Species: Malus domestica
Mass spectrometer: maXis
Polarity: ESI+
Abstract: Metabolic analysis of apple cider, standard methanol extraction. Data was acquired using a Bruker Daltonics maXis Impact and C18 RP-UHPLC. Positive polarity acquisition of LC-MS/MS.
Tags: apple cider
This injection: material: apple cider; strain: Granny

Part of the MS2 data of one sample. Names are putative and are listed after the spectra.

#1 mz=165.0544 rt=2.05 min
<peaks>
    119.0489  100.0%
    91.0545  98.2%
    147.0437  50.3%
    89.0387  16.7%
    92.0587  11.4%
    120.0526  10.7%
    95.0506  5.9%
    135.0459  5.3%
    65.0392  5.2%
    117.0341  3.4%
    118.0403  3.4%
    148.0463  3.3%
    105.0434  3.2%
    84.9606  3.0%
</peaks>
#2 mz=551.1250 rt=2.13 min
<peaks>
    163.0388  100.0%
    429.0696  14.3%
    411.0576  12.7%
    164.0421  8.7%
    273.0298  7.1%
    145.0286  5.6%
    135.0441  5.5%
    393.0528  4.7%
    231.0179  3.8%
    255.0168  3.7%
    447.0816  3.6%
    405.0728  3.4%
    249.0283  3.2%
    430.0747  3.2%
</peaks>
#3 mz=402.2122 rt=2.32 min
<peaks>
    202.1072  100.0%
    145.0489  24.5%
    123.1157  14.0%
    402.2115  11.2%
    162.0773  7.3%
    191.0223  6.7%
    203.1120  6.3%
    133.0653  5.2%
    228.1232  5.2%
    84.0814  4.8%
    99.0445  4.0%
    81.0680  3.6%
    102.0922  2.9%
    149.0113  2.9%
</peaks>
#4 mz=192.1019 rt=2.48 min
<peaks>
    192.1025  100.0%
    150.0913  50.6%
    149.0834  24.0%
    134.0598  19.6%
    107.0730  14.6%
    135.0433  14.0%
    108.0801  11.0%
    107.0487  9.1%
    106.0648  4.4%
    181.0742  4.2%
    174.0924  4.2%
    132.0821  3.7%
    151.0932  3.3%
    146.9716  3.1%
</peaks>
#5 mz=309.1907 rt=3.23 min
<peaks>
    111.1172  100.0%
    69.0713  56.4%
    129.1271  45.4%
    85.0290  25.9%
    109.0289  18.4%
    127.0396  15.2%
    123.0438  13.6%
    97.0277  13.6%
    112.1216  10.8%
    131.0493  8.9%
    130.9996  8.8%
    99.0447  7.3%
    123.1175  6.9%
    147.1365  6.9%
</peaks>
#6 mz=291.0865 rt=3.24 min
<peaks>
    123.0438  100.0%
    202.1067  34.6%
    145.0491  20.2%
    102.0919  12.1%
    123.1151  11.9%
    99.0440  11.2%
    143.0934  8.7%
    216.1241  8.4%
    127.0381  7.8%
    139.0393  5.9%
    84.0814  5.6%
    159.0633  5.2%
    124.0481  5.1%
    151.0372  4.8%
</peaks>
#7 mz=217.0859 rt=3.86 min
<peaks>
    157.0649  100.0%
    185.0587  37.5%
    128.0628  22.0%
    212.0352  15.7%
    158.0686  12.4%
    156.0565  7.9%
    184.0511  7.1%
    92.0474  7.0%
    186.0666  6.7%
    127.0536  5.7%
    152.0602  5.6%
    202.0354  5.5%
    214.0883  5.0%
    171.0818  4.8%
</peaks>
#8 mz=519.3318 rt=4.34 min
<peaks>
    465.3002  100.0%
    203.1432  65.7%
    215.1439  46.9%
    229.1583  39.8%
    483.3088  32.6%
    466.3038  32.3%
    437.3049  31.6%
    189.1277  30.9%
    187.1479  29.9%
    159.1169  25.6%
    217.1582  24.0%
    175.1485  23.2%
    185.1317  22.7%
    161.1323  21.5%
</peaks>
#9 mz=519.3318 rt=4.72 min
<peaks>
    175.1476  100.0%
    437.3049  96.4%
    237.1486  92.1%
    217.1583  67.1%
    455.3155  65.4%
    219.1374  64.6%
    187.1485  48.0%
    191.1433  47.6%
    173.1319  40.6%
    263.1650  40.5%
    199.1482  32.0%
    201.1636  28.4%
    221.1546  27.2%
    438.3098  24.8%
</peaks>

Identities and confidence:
1 (165.0544): Composition C9H9O3+; not identified further. Class: Cinnamic acids and derivatives. Confidence 1.00.
Fragment ions: 65.0392: C5H5+; 89.0387: C7H5+ (C2H4O3 lost); 91.0545: C7H7+ (C2H2O3 lost); 119.0489: C8H7O+ (CH2O2 lost); 147.0437: C9H7O2+ (H2O lost)
2 (551.1250): Unknown.
3 (402.2122): C19H32NO8+; most likely C19H31NO8 as [M+H]+. No structure assigned. Class: Carboxylic acids and derivatives. Confidence 0.97.
Candidates for C19H31NO8 [M+H]+, with the chance of each: CC1(C)CC(OC(=O)CCC(=O)O)CC(C)(C)N1CCOC(=O)CCC(=O)O (in silico): 0.22; none of these: 0.78
Fragment ions: 84.0814: C5H10N+; 99.0445: C5H7O2+; 123.1157: C9H15+; 133.0653: C9H9O+; 145.0489: C6H9O4+; 202.1072: C9H16NO4+; 228.1232: C11H18NO4+; 402.2115: C19H32NO8+ precursor
4 (192.1019): Composition C11H14NO2+; not identified further. Class: Pyridines and derivatives. Confidence 1.00.
Fragment ions: 106.0648: C7H8N+ (C4H6O2 lost); 107.0487: C7H7O+ (C4H7NO lost); 107.0730: C7H9N+•; 108.0801: C7H10N+ (C4H4O2 lost); 134.0598: C8H8NO+ (C3H6O lost); 135.0433: C8H7O2+ (C3H7N lost); 149.0834: C9H11NO+•; 150.0913: C9H12NO+ (C2H2O lost); 192.1025: C11H14NO2+ precursor
5 (309.1907): C14H29O7+; most likely C14H28O7 as [M+H]+. No structure assigned. Class: Fatty Acyls.
Fragment ions: 85.0290: C4H5O2+; 97.0277: C5H5O2+; 99.0447: C5H7O2+; 109.0289: C6H5O2+; 111.1172: C8H15+; 123.0438: C7H7O2+; 123.1175: C9H15+; 127.0396: C6H7O3+; 129.1271: C8H17O+; 131.0493: C9H7O+
6 (291.0865): C15H15O6+; most likely C15H14O6 as [M+H]+. No structure assigned.
Candidates for C15H14O6 [M+H]+, with the chance of each: 3-Hydroxyphloretin, O=C(CCc1ccc(O)c(O)c1)c1c(O)cc(O)cc1O: 0.10; none of these: 0.90
Fragment ions: 99.0440: C5H7O2+; 123.0438: C7H7O2+; 127.0381: C6H7O3+; 139.0393: C7H7O3+; 145.0491: C6H9O4+
7 (217.0859): C13H13O3+; most likely C13H12O3 as [M+H]+. No structure assigned.
Fragment ions: 127.0536: C10H7+ (C3H6O3 lost); 128.0628: C10H8+•; 157.0649: C11H9O+ (C2H4O2 lost); 185.0587: C12H9O2+ (CH4O lost)
8 (519.3318): C30H47O7+; most likely C30H46O7 as [M+H]+. No structure assigned.
Fragment ions: 159.1169: C12H15+; 161.1323: C12H17+; 175.1485: C13H19+; 185.1317: C14H17+; 187.1479: C14H19+; 189.1277: C13H17O+; 203.1432: C14H19O+; 217.1582: C15H21O+; 229.1583: C16H21O+; 437.3049: C29H41O3+ (CH6O4 lost); 465.3002: C30H41O4+ (3 H2O lost); 483.3088: C30H43O5+ (2 H2O lost)
9 (519.3318): C30H47O7+; most likely C30H46O7 as [M+H]+. No structure assigned. Confidence 0.98.
Fragment ions: 173.1319: C13H17+; 175.1476: C13H19+; 187.1485: C14H19+; 191.1433: C13H19O+; 199.1482: C15H19+; 201.1636: C15H21+; 217.1583: C15H21O+; 219.1374: C14H19O2+; 237.1486: C14H21O3+; 263.1650: C16H23O3+; 437.3049: C29H41O3+ (CH6O4 lost); 455.3155: C29H43O4+ (CH2O2 + H2O lost)
